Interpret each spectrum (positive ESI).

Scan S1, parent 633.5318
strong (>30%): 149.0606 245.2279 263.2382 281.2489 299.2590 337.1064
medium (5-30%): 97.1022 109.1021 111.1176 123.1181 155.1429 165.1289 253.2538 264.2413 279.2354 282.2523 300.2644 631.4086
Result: The ion is C36H73O8+. Likely class: Fatty Acyls. Observed at 6.1 min.
Assigned peaks: 97.1022 = C7H13+ | 109.1021 = C8H13+ | 111.1176 = C8H15+ | 123.1181 = C9H15+ | 149.0606 = C9H9O2+ | 155.1429 = C10H19O+ | 165.1289 = C11H17O+ | 245.2279 = C18H29+ | 253.2538 = C17H33O+ | 263.2382 = C18H31O+ | 279.2354 = C18H31O2+ | 281.2489 = C18H33O2+ | 299.2590 = C18H35O3+

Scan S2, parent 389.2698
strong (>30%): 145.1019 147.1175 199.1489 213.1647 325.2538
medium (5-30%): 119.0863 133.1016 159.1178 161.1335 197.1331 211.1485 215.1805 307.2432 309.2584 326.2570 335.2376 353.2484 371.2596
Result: The ion is C24H37O4+. Likely class: Steroids and steroid derivatives. Observed at 5.7 min.
Assigned peaks: 119.0863 = C9H11+ | 133.1016 = C10H13+ | 145.1019 = C11H13+ | 147.1175 = C11H15+ | 159.1178 = C12H15+ | 161.1335 = C12H17+ | 197.1331 = C15H17+ | 199.1489 = C15H19+ | 211.1485 = C16H19+ | 213.1647 = C16H21+ | 215.1805 = C16H23+ | 307.2432 = C23H31+ (loss of CH6O4) | 309.2584 = C23H33+ (loss of CH4O4) | 325.2538 = C23H33O+ (loss of CH2O2 + H2O) | 335.2376 = C24H31O+ (loss of 3 H2O) | 353.2484 = C24H33O2+ (loss of 2 H2O) | 371.2596 = C24H35O3+ (loss of H2O)

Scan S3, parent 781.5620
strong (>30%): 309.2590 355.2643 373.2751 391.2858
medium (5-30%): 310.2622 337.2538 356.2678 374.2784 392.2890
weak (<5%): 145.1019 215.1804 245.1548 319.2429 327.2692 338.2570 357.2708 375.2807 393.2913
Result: The ion is C48H77O8+. Likely class: Steroids and steroid derivatives. Observed at 5.6 min.
Assigned peaks: 309.2590 = C23H33+ | 337.2538 = C24H33O+ | 355.2643 = C24H35O2+ | 373.2751 = C24H37O3+ | 391.2858 = C24H39O4+

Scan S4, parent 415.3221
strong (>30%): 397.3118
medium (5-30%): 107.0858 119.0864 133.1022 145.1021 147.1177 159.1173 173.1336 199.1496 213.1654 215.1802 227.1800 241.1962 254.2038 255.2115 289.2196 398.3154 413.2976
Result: C27H46O5, seen as [M+H-2H2O]+. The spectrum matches trihydroxycholestanoic acid, CC(CCCC(C)C1CCC2C3C(O)CC4CC(O)CCC4(C)C3CC(O)C12C)C(=O)O (MSI level 2). Observed at 6.1 min.
Assigned peaks: 107.0858 = C8H11+ | 119.0864 = C9H11+ | 133.1022 = C10H13+ | 145.1021 = C11H13+ | 147.1177 = C11H15+ | 159.1173 = C12H15+ | 173.1336 = C13H17+ | 199.1496 = C15H19+ | 213.1654 = C16H21+ | 215.1802 = C16H23+ | 227.1800 = C17H23+ | 241.1962 = C18H25+ | 255.2115 = C19H27+ | 289.2196 = C19H29O2+ | 397.3118 = C27H41O2+ (loss of H2O)

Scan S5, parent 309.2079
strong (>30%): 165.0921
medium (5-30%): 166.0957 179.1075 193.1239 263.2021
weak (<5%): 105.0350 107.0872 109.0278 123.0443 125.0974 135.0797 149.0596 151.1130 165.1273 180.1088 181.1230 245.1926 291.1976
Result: C18H29O4+; most likely C18H28O4 as [M+H]+. No structure assigned. Observed at 6.4 min.
Assigned peaks: 107.0872 = C8H11+ | 123.0443 = C7H7O2+ | 151.1130 = C10H15O+ | 165.0921 = C10H13O2+ | 179.1075 = C11H15O2+ | 193.1239 = C12H17O2+ | 263.2021 = C17H27O2+ (loss of CH2O2)

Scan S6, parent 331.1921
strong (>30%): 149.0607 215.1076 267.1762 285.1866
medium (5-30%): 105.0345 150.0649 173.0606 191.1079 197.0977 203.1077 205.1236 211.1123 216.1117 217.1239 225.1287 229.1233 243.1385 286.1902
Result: Best ion formula, uncertain: C20H27O4+. Observed at 6.1 min.
Assigned peaks: 105.0345 = C7H5O+ | 149.0607 = C9H9O2+ | 173.0606 = C11H9O2+ | 191.1079 = C12H15O2+ | 197.0977 = C14H13O+ | 203.1077 = C13H15O2+ | 205.1236 = C13H17O2+ | 211.1123 = C15H15O+ | 215.1076 = C14H15O2+ | 217.1239 = C14H17O2+ | 225.1287 = C16H17O+ | 229.1233 = C15H17O2+ | 243.1385 = C16H19O2+ (loss of C4H8O2) | 267.1762 = C19H23O+ (loss of CH2O2 + H2O) | 285.1866 = C19H25O2+ (loss of CH2O2)

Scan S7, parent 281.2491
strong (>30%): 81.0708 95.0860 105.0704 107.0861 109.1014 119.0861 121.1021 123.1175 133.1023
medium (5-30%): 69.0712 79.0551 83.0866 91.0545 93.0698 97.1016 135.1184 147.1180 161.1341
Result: The ion is C18H33O2+. Likely class: Fatty Acyls. Observed at 6.0 min.
Assigned peaks: 69.0712 = C5H9+ | 79.0551 = C6H7+ | 81.0708 = C6H9+ | 83.0866 = C6H11+ | 91.0545 = C7H7+ | 93.0698 = C7H9+ | 95.0860 = C7H11+ | 97.1016 = C7H13+ | 105.0704 = C8H9+ | 107.0861 = C8H11+ | 109.1014 = C8H13+ | 119.0861 = C9H11+ | 121.1021 = C9H13+ | 123.1175 = C9H15+ | 133.1023 = C10H13+ | 135.1184 = C10H15+ | 147.1180 = C11H15+

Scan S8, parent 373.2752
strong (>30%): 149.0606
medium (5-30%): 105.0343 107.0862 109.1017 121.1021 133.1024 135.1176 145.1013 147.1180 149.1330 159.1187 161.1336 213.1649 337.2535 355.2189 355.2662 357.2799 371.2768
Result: Best ion formula, uncertain: C24H37O3+. Possibly formed in the source. Observed at 6.0 min.
Assigned peaks: 105.0343 = C7H5O+ | 107.0862 = C8H11+ | 109.1017 = C8H13+ | 121.1021 = C9H13+ | 133.1024 = C10H13+ | 135.1176 = C10H15+ | 145.1013 = C11H13+ | 147.1180 = C11H15+ | 149.0606 = C9H9O2+ | 149.1330 = C11H17+ | 159.1187 = C12H15+ | 161.1336 = C12H17+ | 213.1649 = C16H21+ | 337.2535 = C24H33O+ (loss of 2 H2O) | 355.2662 = C24H35O2+ (loss of H2O)

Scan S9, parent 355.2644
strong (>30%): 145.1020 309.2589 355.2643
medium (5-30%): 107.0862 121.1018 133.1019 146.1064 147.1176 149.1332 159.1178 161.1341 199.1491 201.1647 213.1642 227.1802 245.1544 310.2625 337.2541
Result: The ion is C24H35O2+. Likely class: Steroids and steroid derivatives. Possibly formed in the source. Possibly an in-source product of S3. Observed at 5.6 min.
Assigned peaks: 107.0862 = C8H11+ | 121.1018 = C9H13+ | 133.1019 = C10H13+ | 145.1020 = C11H13+ | 147.1176 = C11H15+ | 149.1332 = C11H17+ | 159.1178 = C12H15+ | 161.1341 = C12H17+ | 199.1491 = C15H19+ | 201.1647 = C15H21+ | 213.1642 = C16H21+ | 227.1802 = C17H23+ | 245.1544 = C16H21O2+ | 309.2589 = C23H33+ (loss of CH2O2) | 337.2541 = C24H33O+ (loss of H2O) | 355.2643 = C24H35O2+ (precursor)

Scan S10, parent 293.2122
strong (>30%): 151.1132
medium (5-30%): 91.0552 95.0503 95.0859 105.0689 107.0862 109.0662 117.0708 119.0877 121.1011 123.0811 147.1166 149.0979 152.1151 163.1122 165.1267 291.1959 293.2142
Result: The ion is C18H29O3+. Observed at 6.2 min.
Assigned peaks: 91.0552 = C7H7+ | 95.0503 = C6H7O+ | 95.0859 = C7H11+ | 105.0689 = C8H9+ | 107.0862 = C8H11+ | 109.0662 = C7H9O+ | 117.0708 = C9H9+ | 119.0877 = C9H11+ | 121.1011 = C9H13+ | 123.0811 = C8H11O+ | 147.1166 = C11H15+ | 149.0979 = C10H13O+ | 151.1132 = C10H15O+ | 163.1122 = C11H15O+ | 165.1267 = C11H17O+ | 293.2142 = C18H29O3+ (precursor)

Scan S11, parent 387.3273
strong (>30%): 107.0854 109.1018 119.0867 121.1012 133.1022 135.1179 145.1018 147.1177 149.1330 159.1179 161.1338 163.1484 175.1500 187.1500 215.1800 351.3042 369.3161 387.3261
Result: Level 3: related to the [M+H-2H2O]+ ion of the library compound, CC(CCC(O)C(C)C(=O)O)C1CCC2C3C(O)CC4CC(O)CCC4(C)C3CCC12C, with -CO (-27.9949 Da). That gives C26H43O2+. Treat the relationship as a lead only. Observed at 5.8 min.
Assigned peaks: 107.0854 = C8H11+ | 109.1018 = C8H13+ | 119.0867 = C9H11+ | 121.1012 = C9H13+ | 133.1022 = C10H13+ | 135.1179 = C10H15+ | 145.1018 = C11H13+ | 147.1177 = C11H15+ | 149.1330 = C11H17+ | 159.1179 = C12H15+ | 161.1338 = C12H17+ | 163.1484 = C12H19+ | 175.1500 = C13H19+ | 187.1500 = C14H19+ | 215.1800 = C16H23+ | 369.3161 = C26H41O+ (loss of H2O) | 387.3261 = C26H43O2+ (precursor)

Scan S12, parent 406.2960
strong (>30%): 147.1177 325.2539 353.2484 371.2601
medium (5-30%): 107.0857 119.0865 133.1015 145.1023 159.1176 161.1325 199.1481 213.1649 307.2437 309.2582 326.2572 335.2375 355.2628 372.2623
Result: The ion is C24H40NO4+. Likely class: Steroids and steroid derivatives. Observed at 5.7 min.
Assigned peaks: 107.0857 = C8H11+ | 119.0865 = C9H11+ | 133.1015 = C10H13+ | 145.1023 = C11H13+ | 147.1177 = C11H15+ | 159.1176 = C12H15+ | 161.1325 = C12H17+ | 199.1481 = C15H19+ | 213.1649 = C16H21+ | 307.2437 = C23H31+ (loss of CH9NO4) | 309.2582 = C23H33+ (loss of CH7NO4) | 325.2539 = C23H33O+ (loss of CH7NO3) | 335.2375 = C24H31O+ (loss of H9NO3) | 353.2484 = C24H33O2+ (loss of 2 H2O + NH3) | 371.2601 = C24H35O3+ (loss of H2O + NH3)

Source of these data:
Species: Homo sapiens
Acquired on: impact
Clinical group: healthy
Material: feces
Extract: methanol-water (1:1)
Method: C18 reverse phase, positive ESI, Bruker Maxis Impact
Title: SEED Grants - - Fecal
Tags: GNPS, SEED Grants, Metabolomics, Fecal
